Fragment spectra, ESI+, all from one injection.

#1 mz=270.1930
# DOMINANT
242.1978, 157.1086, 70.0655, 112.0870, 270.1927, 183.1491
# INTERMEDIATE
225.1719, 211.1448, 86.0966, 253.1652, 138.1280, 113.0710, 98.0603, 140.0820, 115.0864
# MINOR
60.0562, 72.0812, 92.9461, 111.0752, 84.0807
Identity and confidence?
Ion formula C12H24N5O2+; adduct and structure open. Class: Carboxylic acids and derivatives. (p = 0.99). Observed at 126 s.
Fragment ions: m/z 70.0655 C4H8N+; m/z 72.0812 C4H10N+; m/z 86.0966 C5H12N+; m/z 98.0603 C5H8NO+; m/z 112.0870 C5H10N3+; m/z 113.0710 C5H9N2O+; m/z 115.0864 C5H11N2O+; m/z 138.1280 C9H16N+; m/z 140.0820 C6H10N3O+; m/z 157.1086 C6H13N4O+; m/z 183.1491 C10H19N2O+; m/z 211.1448 C11H19N2O2+; m/z 225.1719 C11H21N4O+; m/z 242.1978 C11H24N5O+; m/z 253.1652 C12H21N4O2+; m/z 270.1927 precursor

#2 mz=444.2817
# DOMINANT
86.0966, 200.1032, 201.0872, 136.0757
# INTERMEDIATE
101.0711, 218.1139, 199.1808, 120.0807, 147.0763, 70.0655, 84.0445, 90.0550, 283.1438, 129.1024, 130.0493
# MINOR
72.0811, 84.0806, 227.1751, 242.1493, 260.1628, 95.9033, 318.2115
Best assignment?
Likely formula C20H37N5O6 ([M+H]+, ion C20H38N5O6+). (p = 0.98). Observed at 128 s.
Fragment ions: m/z 70.0655 C4H8N+; m/z 72.0811 C4H10N+; m/z 84.0445 C4H6NO+; m/z 84.0806 C5H10N+; m/z 86.0966 C5H12N+; m/z 90.0550 C3H8NO2+; m/z 101.0711 C4H9N2O+; m/z 120.0807 C8H10N+; m/z 129.1024 C6H13N2O+; m/z 130.0493 C5H8NO3+; m/z 136.0757 C8H10NO+; m/z 147.0763 C5H11N2O3+; m/z 199.1808 C11H23N2O+; m/z 200.1032 C8H14N3O3+; m/z 201.0872 C8H13N2O4+; m/z 218.1139 C8H16N3O4+; m/z 227.1751 C12H23N2O2+; m/z 242.1493 C11H20N3O3+; m/z 283.1438 C17H19N2O2+

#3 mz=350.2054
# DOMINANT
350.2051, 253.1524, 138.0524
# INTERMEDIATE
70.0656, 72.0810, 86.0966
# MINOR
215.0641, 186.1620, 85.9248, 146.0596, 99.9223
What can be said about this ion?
Likely formula C16H29N3O4 ([M+Na]+, ion C16H29N3NaO4+). Class: Carboxylic acids and derivatives. (p = 0.94). Observed at 128 s.
Fragment ions: m/z 70.0656 C4H8N+; m/z 72.0810 C4H10N+; m/z 86.0966 C5H12N+; m/z 138.0524 C5H9NNaO2+; m/z 146.0596 C9H8NO+; m/z 253.1524 C11H22N2NaO3+; m/z 350.2051 precursor
Possible structures for C16H29N3O4 [M+Na]+ (probability): Val-Leu-Pro, CC(C)CC(NC(=O)C(N)C(C)C)C(=O)N1CCCC1C(=O)O (22%); Val-Ile-Pro, CCC(C)C(NC(=O)C(N)C(C)C)C(=O)N1CCCC1C(=O)O (14%); other (64%)

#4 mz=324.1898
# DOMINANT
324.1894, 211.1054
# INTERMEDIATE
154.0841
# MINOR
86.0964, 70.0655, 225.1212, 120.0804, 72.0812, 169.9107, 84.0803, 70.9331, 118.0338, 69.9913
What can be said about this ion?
Likely formula C14H27N3O4 ([M+Na]+, ion C14H27N3NaO4+). (p = 0.95). Observed at 129 s.
Fragment ions: m/z 70.0655 C4H8N+; m/z 72.0812 C4H10N+; m/z 84.0803 C5H10N+; m/z 86.0964 C5H12N+; m/z 120.0804 C8H10N+; m/z 154.0841 C6H13NNaO2+; m/z 211.1054 C8H16N2NaO3+; m/z 225.1212 C9H18N2NaO3+; m/z 324.1894 precursor

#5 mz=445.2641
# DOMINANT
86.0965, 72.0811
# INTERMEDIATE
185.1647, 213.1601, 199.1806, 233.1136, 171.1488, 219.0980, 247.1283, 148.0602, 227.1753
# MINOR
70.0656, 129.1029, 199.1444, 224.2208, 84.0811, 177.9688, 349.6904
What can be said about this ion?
Likely formula C20H36N4O7 ([M+H]+, ion C20H37N4O7+). (p = 0.98). Observed at 131 s.
Fragment ions: m/z 70.0656 C4H8N+; m/z 72.0811 C4H10N+; m/z 84.0811 C5H10N+; m/z 86.0965 C5H12N+; m/z 129.1029 C6H13N2O+; m/z 148.0602 C5H10NO4+; m/z 171.1488 C9H19N2O+; m/z 185.1647 C10H21N2O+; m/z 199.1444 C10H19N2O2+; m/z 199.1806 C11H23N2O+; m/z 213.1601 C11H21N2O2+; m/z 219.0980 C8H15N2O5+; m/z 227.1753 C12H23N2O2+; m/z 233.1136 C9H17N2O5+; m/z 247.1283 C10H19N2O5+
Possible structures for C20H36N4O7 [M+H]+ (probability): CC(C)CC(N)C(=O)NC(C(=O)NC(C(=O)NC(CC(=O)O)C(=O)O)C(C)C)C(C)C (in silico) (9%); CC(C)CC(NC(=O)C(N)C(C)C)C(=O)NC(C(=O)NC(CC(=O)O)C(=O)O)C(C)C (in silico) (4%); other (87%)

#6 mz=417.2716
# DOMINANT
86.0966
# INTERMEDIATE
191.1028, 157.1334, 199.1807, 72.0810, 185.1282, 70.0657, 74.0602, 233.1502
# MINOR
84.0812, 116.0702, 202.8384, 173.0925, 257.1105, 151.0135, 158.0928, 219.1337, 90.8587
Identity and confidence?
Likely formula C19H36N4O6 ([M+H]+, ion C19H37N4O6+). Class: Polypeptides. (p = 0.94). Observed at 135 s.
Fragment ions: m/z 70.0657 C4H8N+; m/z 72.0810 C4H10N+; m/z 74.0602 C3H8NO+; m/z 84.0812 C5H10N+; m/z 86.0966 C5H12N+; m/z 116.0702 C5H10NO2+; m/z 157.1334 C8H17N2O+; m/z 158.0928 C6H12N3O2+; m/z 173.0925 C7H13N2O3+; m/z 185.1282 C9H17N2O2+; m/z 191.1028 C7H15N2O4+; m/z 199.1807 C11H23N2O+; m/z 219.1337 C9H19N2O4+; m/z 233.1502 C10H21N2O4+

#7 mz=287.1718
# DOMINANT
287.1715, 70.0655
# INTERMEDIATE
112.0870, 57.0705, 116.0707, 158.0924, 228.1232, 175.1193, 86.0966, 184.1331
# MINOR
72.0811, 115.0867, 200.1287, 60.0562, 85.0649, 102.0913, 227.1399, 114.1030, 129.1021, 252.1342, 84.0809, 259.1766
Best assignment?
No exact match. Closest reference: Arg-C5:0, CCCCC(=O)NC(CCCN=C(N)N)C(=O)O ([M+H]+ 259.1765), shifted by +27.9949 (+CO). Ion C12H23N4O4+, neutral C12H22N4O4. The formula is firmer than the structure. Observed at 137 s.
Fragment ions: m/z 57.0705 C4H9+; m/z 70.0655 C4H8N+; m/z 72.0811 C4H10N+; m/z 84.0809 C5H10N+; m/z 85.0649 C5H9O+; m/z 102.0913 C5H12NO+; m/z 112.0870 C5H10N3+; m/z 114.1030 C5H12N3+; m/z 115.0867 C5H11N2O+; m/z 116.0707 C5H10NO2+; m/z 158.0924 C6H12N3O2+; m/z 175.1193 C6H15N4O2+; m/z 184.1331 C10H18NO2+; m/z 200.1287 C10H18NO3+; m/z 227.1399 C11H19N2O3+; m/z 228.1232 C11H18NO4+; m/z 259.1766 C11H23N4O3+; m/z 287.1715 precursor

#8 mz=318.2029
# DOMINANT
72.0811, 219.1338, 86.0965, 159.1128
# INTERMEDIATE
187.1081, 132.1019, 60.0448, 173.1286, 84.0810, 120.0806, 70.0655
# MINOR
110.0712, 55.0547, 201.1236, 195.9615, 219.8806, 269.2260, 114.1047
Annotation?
Likely formula C14H27N3O5 ([M+H]+, ion C14H28N3O5+). Class: Polypeptides. (p = 0.99). Observed at 142 s.
Fragment ions: m/z 55.0547 C4H7+; m/z 60.0448 C2H6NO+; m/z 70.0655 C4H8N+; m/z 72.0811 C4H10N+; m/z 84.0810 C5H10N+; m/z 86.0965 C5H12N+; m/z 110.0712 C5H8N3+; m/z 120.0806 C8H10N+; m/z 132.1019 C6H14NO2+; m/z 159.1128 C7H15N2O2+; m/z 173.1286 C8H17N2O2+; m/z 187.1081 C8H15N2O3+; m/z 201.1236 C9H17N2O3+; m/z 219.1338 C9H19N2O4+
Possible structures for C14H27N3O5 [M+H]+ (probability): Val-Ser-Leu, CC(C)CC(NC(=O)C(CO)NC(=O)C(N)C(C)C)C(=O)O (30%); Val-Ser-Ile, CCC(C)C(NC(=O)C(CO)NC(=O)C(N)C(C)C)C(=O)O (9%); other (61%)

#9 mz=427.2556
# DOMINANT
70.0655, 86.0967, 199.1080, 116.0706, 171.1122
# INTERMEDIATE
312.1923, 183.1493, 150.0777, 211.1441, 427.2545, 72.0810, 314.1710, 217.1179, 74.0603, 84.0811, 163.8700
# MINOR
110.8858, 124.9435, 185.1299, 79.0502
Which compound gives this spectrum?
Likely formula C20H34N4O6 ([M+H]+, ion C20H35N4O6+). (p = 0.96). Observed at 145 s.
Fragment ions: m/z 70.0655 C4H8N+; m/z 72.0810 C4H10N+; m/z 74.0603 C3H8NO+; m/z 84.0811 C5H10N+; m/z 86.0967 C5H12N+; m/z 116.0706 C5H10NO2+; m/z 171.1122 C8H15N2O2+; m/z 183.1493 C10H19N2O+; m/z 199.1080 C9H15N2O3+; m/z 211.1441 C11H19N2O2+; m/z 217.1179 C9H17N2O4+; m/z 312.1923 C15H26N3O4+; m/z 314.1710 C14H24N3O5+; m/z 427.2545 precursor
Possible structures for C20H34N4O6 [M+H]+ (probability): CC(C)CC(N)C(=O)N1CCCC1C(=O)NC(C(=O)N1CCCC1C(=O)O)C(C)O (in silico) (11%); CCC(C)C(N)C(=O)N1CCCC1C(=O)NC(C(=O)N1CCCC1C(=O)O)C(C)O (in silico) (7%); other (82%)

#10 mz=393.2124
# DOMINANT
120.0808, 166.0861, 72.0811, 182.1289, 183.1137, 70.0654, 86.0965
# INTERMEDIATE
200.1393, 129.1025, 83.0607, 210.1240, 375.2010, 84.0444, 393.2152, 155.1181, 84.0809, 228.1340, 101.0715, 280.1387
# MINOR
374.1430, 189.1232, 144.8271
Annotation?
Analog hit: Glu-Val-Phe | CC(C)C(NC(=O)C(N)CCC(=O)O)C(=O)NC(Cc1ccccc1)C(=O)O | [M+H]+ | delta -0.9840 | +HN -O. Likely C19H28N4O5, observed as [M+H]+. Likely change: O replaced by NH (such as acid to amide). The scaffold is a hypothesis. Observed at 145 s.
Fragment ions: m/z 70.0654 C4H8N+; m/z 72.0811 C4H10N+; m/z 83.0607 C4H7N2+; m/z 84.0444 C4H6NO+; m/z 84.0809 C5H10N+; m/z 86.0965 C5H12N+; m/z 101.0715 C4H9N2O+; m/z 120.0808 C8H10N+; m/z 129.1025 C6H13N2O+; m/z 155.1181 C8H15N2O+; m/z 166.0861 C9H12NO2+; m/z 182.1289 C9H16N3O+; m/z 183.1137 C9H15N2O2+; m/z 200.1393 C9H18N3O2+; m/z 210.1240 C10H16N3O2+; m/z 228.1340 C10H18N3O3+; m/z 393.2152 precursor

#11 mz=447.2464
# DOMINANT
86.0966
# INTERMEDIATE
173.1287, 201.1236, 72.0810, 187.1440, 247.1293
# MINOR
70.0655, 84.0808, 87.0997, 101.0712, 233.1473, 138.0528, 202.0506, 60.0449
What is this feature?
Likely formula C19H34N4O8 ([M+H]+, ion C19H35N4O8+). (p = 0.98). Observed at 146 s.
Fragment ions: m/z 70.0655 C4H8N+; m/z 72.0810 C4H10N+; m/z 84.0808 C5H10N+; m/z 86.0966 C5H12N+; m/z 101.0712 C4H9N2O+; m/z 173.1287 C8H17N2O2+; m/z 187.1440 C9H19N2O2+; m/z 201.1236 C9H17N2O3+; m/z 247.1293 C10H19N2O5+

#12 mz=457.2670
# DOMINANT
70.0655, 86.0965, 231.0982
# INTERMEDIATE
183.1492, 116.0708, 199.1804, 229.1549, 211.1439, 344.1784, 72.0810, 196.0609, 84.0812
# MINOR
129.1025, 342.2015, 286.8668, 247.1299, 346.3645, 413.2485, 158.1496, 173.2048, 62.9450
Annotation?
Likely formula C21H36N4O7 ([M+H]+, ion C21H37N4O7+). (p = 0.92). Observed at 146 s.
Fragment ions: m/z 70.0655 C4H8N+; m/z 72.0810 C4H10N+; m/z 84.0812 C5H10N+; m/z 86.0965 C5H12N+; m/z 116.0708 C5H10NO2+; m/z 129.1025 C6H13N2O+; m/z 183.1492 C10H19N2O+; m/z 196.0609 C9H10NO4+; m/z 199.1804 C11H23N2O+; m/z 211.1439 C11H19N2O2+; m/z 229.1549 C11H21N2O3+; m/z 231.0982 C9H15N2O5+; m/z 247.1299 C10H19N2O5+; m/z 342.2015 C16H28N3O5+
Possible structures for C21H36N4O7 [M+H]+ (probability): CC(C)CC(NC(=O)C1CCCN1)C(=O)NC(CCC(=O)O)C(=O)NC(C(=O)O)C(C)C (in silico) (9%); CCC(C)C(NC(=O)C1CCCN1)C(=O)NC(CCC(=O)O)C(=O)NC(C(=O)O)C(C)C (in silico) (5%); other (86%)

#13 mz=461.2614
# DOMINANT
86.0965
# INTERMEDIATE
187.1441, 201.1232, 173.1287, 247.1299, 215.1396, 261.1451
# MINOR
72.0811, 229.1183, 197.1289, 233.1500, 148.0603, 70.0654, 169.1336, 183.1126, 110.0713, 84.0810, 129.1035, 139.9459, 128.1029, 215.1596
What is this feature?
Likely formula C20H36N4O8 ([M+H]+, ion C20H37N4O8+). (p = 0.97). Observed at 148 s.
Fragment ions: m/z 72.0811 C4H10N+; m/z 86.0965 C5H12N+; m/z 173.1287 C8H17N2O2+; m/z 187.1441 C9H19N2O2+; m/z 197.1289 C10H17N2O2+; m/z 201.1232 C9H17N2O3+; m/z 215.1396 C10H19N2O3+; m/z 229.1183 C10H17N2O4+; m/z 233.1500 C10H21N2O4+; m/z 247.1299 C10H19N2O5+; m/z 261.1451 C11H21N2O5+

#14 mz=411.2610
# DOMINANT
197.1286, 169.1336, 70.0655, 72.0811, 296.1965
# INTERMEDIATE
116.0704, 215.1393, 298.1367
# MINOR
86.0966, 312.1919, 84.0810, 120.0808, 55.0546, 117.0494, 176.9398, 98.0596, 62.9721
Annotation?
Likely formula C20H34N4O5 ([M+H]+, ion C20H35N4O5+). Class: Polypeptides. (p = 0.99). Observed at 148 s.
Fragment ions: m/z 70.0655 C4H8N+; m/z 72.0811 C4H10N+; m/z 86.0966 C5H12N+; m/z 116.0704 C5H10NO2+; m/z 169.1336 C9H17N2O+; m/z 197.1286 C10H17N2O2+; m/z 215.1393 C10H19N2O3+; m/z 296.1965 C15H26N3O3+; m/z 312.1919 C15H26N3O4+
Possible structures for C20H34N4O5 [M+H]+ (probability): CC(C)C(N)C(=O)N1CCCC1C(=O)NC(C(=O)N1CCCC1C(=O)O)C(C)C (in silico) (21%); Pro-Val-Val-Pro, CC(C)C(NC(=O)C1CCCN1)C(=O)NC(C(=O)N1CCCC1C(=O)O)C(C)C (4%); other (75%)

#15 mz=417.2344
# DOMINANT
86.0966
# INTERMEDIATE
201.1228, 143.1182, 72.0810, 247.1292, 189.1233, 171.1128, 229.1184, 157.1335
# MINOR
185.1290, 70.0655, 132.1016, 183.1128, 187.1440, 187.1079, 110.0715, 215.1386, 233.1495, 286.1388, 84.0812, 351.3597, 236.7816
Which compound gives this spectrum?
Likely formula C18H32N4O7 ([M+H]+, ion C18H33N4O7+). (p = 0.95). Observed at 149 s.
Fragment ions: m/z 70.0655 C4H8N+; m/z 72.0810 C4H10N+; m/z 86.0966 C5H12N+; m/z 132.1016 C6H14NO2+; m/z 143.1182 C7H15N2O+; m/z 157.1335 C8H17N2O+; m/z 171.1128 C8H15N2O2+; m/z 183.1128 C9H15N2O2+; m/z 185.1290 C9H17N2O2+; m/z 187.1440 C9H19N2O2+; m/z 189.1233 C8H17N2O3+; m/z 201.1228 C9H17N2O3+; m/z 229.1184 C10H17N2O4+; m/z 247.1292 C10H19N2O5+

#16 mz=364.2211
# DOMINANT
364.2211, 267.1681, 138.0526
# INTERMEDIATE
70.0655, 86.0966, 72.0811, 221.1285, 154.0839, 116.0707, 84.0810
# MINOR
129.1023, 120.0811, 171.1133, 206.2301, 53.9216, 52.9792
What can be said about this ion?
Likely formula C17H31N3O4 ([M+Na]+, ion C17H31N3NaO4+). (p = 0.95). Observed at 152 s.
Fragment ions: m/z 70.0655 C4H8N+; m/z 72.0811 C4H10N+; m/z 84.0810 C5H10N+; m/z 86.0966 C5H12N+; m/z 116.0707 C5H10NO2+; m/z 120.0811 C8H10N+; m/z 129.1023 C6H13N2O+; m/z 138.0526 C5H9NNaO2+; m/z 154.0839 C6H13NNaO2+; m/z 171.1133 C8H15N2O2+; m/z 221.1285 C12H17N2O2+; m/z 267.1681 C12H24N2NaO3+; m/z 364.2211 precursor
Possible structures for C17H31N3O4 [M+Na]+ (probability): Ile-Leu-Pro, CCC(C)C(N)C(=O)NC(CC(C)C)C(=O)N1CCCC1C(=O)O (6%); Ile-Ile-Pro, CCC(C)C(N)C(=O)NC(C(=O)N1CCCC1C(=O)O)C(C)CC (5%); other (89%)

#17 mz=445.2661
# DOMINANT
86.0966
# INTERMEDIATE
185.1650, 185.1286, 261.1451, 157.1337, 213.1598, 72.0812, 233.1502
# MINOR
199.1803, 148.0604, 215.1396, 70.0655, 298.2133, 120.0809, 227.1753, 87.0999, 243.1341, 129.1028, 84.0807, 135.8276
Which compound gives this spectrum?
Likely formula C20H36N4O7 ([M+H]+, ion C20H37N4O7+). (p = 0.98). Observed at 155 s.
Fragment ions: m/z 70.0655 C4H8N+; m/z 72.0812 C4H10N+; m/z 86.0966 C5H12N+; m/z 120.0809 C8H10N+; m/z 148.0604 C5H10NO4+; m/z 157.1337 C8H17N2O+; m/z 185.1286 C9H17N2O2+; m/z 185.1650 C10H21N2O+; m/z 199.1803 C11H23N2O+; m/z 213.1598 C11H21N2O2+; m/z 215.1396 C10H19N2O3+; m/z 233.1502 C10H21N2O4+; m/z 261.1451 C11H21N2O5+; m/z 298.2133 C15H28N3O3+

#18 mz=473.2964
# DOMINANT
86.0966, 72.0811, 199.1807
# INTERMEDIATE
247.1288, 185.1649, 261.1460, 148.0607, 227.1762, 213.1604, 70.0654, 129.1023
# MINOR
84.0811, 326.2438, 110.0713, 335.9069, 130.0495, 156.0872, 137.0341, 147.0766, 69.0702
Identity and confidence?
Likely formula C22H40N4O7 ([M+H]+, ion C22H41N4O7+). (p = 0.97). Observed at 155 s.
Fragment ions: m/z 70.0654 C4H8N+; m/z 72.0811 C4H10N+; m/z 84.0811 C5H10N+; m/z 86.0966 C5H12N+; m/z 110.0713 C5H8N3+; m/z 129.1023 C6H13N2O+; m/z 148.0607 C5H10NO4+; m/z 185.1649 C10H21N2O+; m/z 199.1807 C11H23N2O+; m/z 213.1604 C11H21N2O2+; m/z 227.1762 C12H23N2O2+; m/z 247.1288 C10H19N2O5+; m/z 326.2438 C17H32N3O3+

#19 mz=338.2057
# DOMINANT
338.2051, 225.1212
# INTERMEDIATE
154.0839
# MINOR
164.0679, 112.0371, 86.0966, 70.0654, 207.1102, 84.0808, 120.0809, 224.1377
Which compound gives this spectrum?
Likely formula C15H29N3O4 ([M+Na]+, ion C15H29N3NaO4+). (p = 0.97). Observed at 159 s.
Fragment ions: m/z 86.0966 C5H12N+; m/z 112.0371 C3H7NNaO2+; m/z 154.0839 C6H13NNaO2+; m/z 164.0679 C7H11NNaO2+; m/z 225.1212 C9H18N2NaO3+; m/z 338.2051 precursor

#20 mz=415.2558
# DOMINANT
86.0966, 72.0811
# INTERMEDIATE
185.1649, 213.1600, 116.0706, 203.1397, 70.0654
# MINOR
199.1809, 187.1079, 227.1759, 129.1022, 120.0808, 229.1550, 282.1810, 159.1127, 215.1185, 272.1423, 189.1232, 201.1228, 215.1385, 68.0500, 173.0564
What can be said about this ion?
Likely formula C19H34N4O6 ([M+H]+, ion C19H35N4O6+). (p = 0.97). Observed at 163 s.
Fragment ions: m/z 70.0654 C4H8N+; m/z 72.0811 C4H10N+; m/z 86.0966 C5H12N+; m/z 116.0706 C5H10NO2+; m/z 120.0808 C8H10N+; m/z 129.1022 C6H13N2O+; m/z 159.1127 C7H15N2O2+; m/z 185.1649 C10H21N2O+; m/z 187.1079 C8H15N2O3+; m/z 199.1809 C11H23N2O+; m/z 203.1397 C9H19N2O3+; m/z 213.1600 C11H21N2O2+; m/z 227.1759 C12H23N2O2+; m/z 229.1550 C11H21N2O3+; m/z 282.1810 C14H24N3O3+

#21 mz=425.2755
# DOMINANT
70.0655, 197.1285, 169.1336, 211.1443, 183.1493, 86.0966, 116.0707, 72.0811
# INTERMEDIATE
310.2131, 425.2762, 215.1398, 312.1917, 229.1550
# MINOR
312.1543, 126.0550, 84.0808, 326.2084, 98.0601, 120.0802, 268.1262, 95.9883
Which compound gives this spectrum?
Likely formula C21H36N4O5 ([M+H]+, ion C21H37N4O5+). (p = 1.00). Observed at 166 s.
Fragment ions: m/z 70.0655 C4H8N+; m/z 72.0811 C4H10N+; m/z 84.0808 C5H10N+; m/z 86.0966 C5H12N+; m/z 116.0707 C5H10NO2+; m/z 126.0550 C6H8NO2+; m/z 169.1336 C9H17N2O+; m/z 183.1493 C10H19N2O+; m/z 197.1285 C10H17N2O2+; m/z 211.1443 C11H19N2O2+; m/z 215.1398 C10H19N2O3+; m/z 229.1550 C11H21N2O3+; m/z 310.2131 C16H28N3O3+; m/z 312.1917 C15H26N3O4+; m/z 326.2084 C16H28N3O4+; m/z 425.2762 precursor
Possible structures for C21H36N4O5 [M+H]+ (probability): CC(C)CC(N)C(=O)N1CCCC1C(=O)NC(C(=O)N1CCCC1C(=O)O)C(C)C (in silico) (11%); CCC(C)C(N)C(=O)N1CCCC1C(=O)NC(C(=O)N1CCCC1C(=O)O)C(C)C (in silico) (3%); other (86%)

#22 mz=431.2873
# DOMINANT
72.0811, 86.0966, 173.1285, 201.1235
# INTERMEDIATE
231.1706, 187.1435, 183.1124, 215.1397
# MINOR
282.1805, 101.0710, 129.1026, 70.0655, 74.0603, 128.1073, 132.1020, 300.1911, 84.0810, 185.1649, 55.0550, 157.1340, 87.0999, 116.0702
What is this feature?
Likely formula C20H38N4O6 ([M+H]+, ion C20H39N4O6+). (p = 0.97). Observed at 167 s.
Fragment ions: m/z 70.0655 C4H8N+; m/z 72.0811 C4H10N+; m/z 74.0603 C3H8NO+; m/z 84.0810 C5H10N+; m/z 86.0966 C5H12N+; m/z 101.0710 C4H9N2O+; m/z 128.1073 C7H14NO+; m/z 129.1026 C6H13N2O+; m/z 132.1020 C6H14NO2+; m/z 173.1285 C8H17N2O2+; m/z 183.1124 C9H15N2O2+; m/z 185.1649 C10H21N2O+; m/z 187.1435 C9H19N2O2+; m/z 201.1235 C9H17N2O3+; m/z 215.1397 C10H19N2O3+; m/z 231.1706 C11H23N2O3+; m/z 282.1805 C14H24N3O3+; m/z 300.1911 C14H26N3O4+

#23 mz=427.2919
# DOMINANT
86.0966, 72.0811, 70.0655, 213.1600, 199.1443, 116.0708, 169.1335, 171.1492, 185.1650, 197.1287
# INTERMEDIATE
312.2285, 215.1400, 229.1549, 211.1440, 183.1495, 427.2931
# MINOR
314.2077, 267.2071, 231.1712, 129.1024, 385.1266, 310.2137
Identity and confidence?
Likely formula C21H38N4O5 ([M+H]+, ion C21H39N4O5+). (p = 0.99). Observed at 172 s.
Fragment ions: m/z 70.0655 C4H8N+; m/z 72.0811 C4H10N+; m/z 86.0966 C5H12N+; m/z 116.0708 C5H10NO2+; m/z 129.1024 C6H13N2O+; m/z 169.1335 C9H17N2O+; m/z 171.1492 C9H19N2O+; m/z 183.1495 C10H19N2O+; m/z 185.1650 C10H21N2O+; m/z 197.1287 C10H17N2O2+; m/z 199.1443 C10H19N2O2+; m/z 211.1440 C11H19N2O2+; m/z 213.1600 C11H21N2O2+; m/z 215.1400 C10H19N2O3+; m/z 229.1549 C11H21N2O3+; m/z 231.1712 C11H23N2O3+; m/z 267.2071 C15H27N2O2+; m/z 312.2285 C16H30N3O3+; m/z 314.2077 C15H28N3O4+; m/z 427.2931 precursor
Possible structures for C21H38N4O5 [M+H]+ (probability): CC(C)CC(N)C(=O)NC(C(=O)NC(C(=O)N1CCCC1C(=O)O)C(C)C)C(C)C (in silico) (5%); CCC(C)C(N)C(=O)NC(C(=O)NC(C(=O)N1CCCC1C(=O)O)C(C)C)C(C)C (in silico) (5%); other (90%)

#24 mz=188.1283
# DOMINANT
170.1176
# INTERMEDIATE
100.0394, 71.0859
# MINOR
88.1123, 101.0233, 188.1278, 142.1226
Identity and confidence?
Likely formula C9H17NO3 ([M+H]+, ion C9H18NO3+). Class: Fatty Acyls. (p = 0.98). Observed at 172 s.
Fragment ions: m/z 71.0859 C5H11+; m/z 88.1123 C5H14N+; m/z 100.0394 C4H6NO2+; m/z 170.1176 C9H16NO2+; m/z 188.1278 precursor
Possible structures for C9H17NO3 [M+H]+ (probability): 4-oxo-4-(pentylamino)butanoic acid, CCCCCNC(=O)CCC(=O)O (41%); other (59%)

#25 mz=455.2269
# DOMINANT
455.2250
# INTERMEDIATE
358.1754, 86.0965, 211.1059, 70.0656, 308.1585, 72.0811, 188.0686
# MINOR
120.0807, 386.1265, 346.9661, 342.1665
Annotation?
Likely formula C22H32N4O5 ([M+Na]+, ion C22H32N4NaO5+). (p = 0.93). Observed at 174 s.
Fragment ions: m/z 70.0656 C4H8N+; m/z 72.0811 C4H10N+; m/z 86.0965 C5H12N+; m/z 120.0807 C8H10N+; m/z 188.0686 C9H11NNaO2+; m/z 211.1059 C8H16N2NaO3+; m/z 308.1585 C13H23N3NaO4+; m/z 342.1665 C16H23N4NaO3+•; m/z 455.2250 precursor

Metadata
Source given for the study: environmental samples
Acquired on: Q Exactive
Study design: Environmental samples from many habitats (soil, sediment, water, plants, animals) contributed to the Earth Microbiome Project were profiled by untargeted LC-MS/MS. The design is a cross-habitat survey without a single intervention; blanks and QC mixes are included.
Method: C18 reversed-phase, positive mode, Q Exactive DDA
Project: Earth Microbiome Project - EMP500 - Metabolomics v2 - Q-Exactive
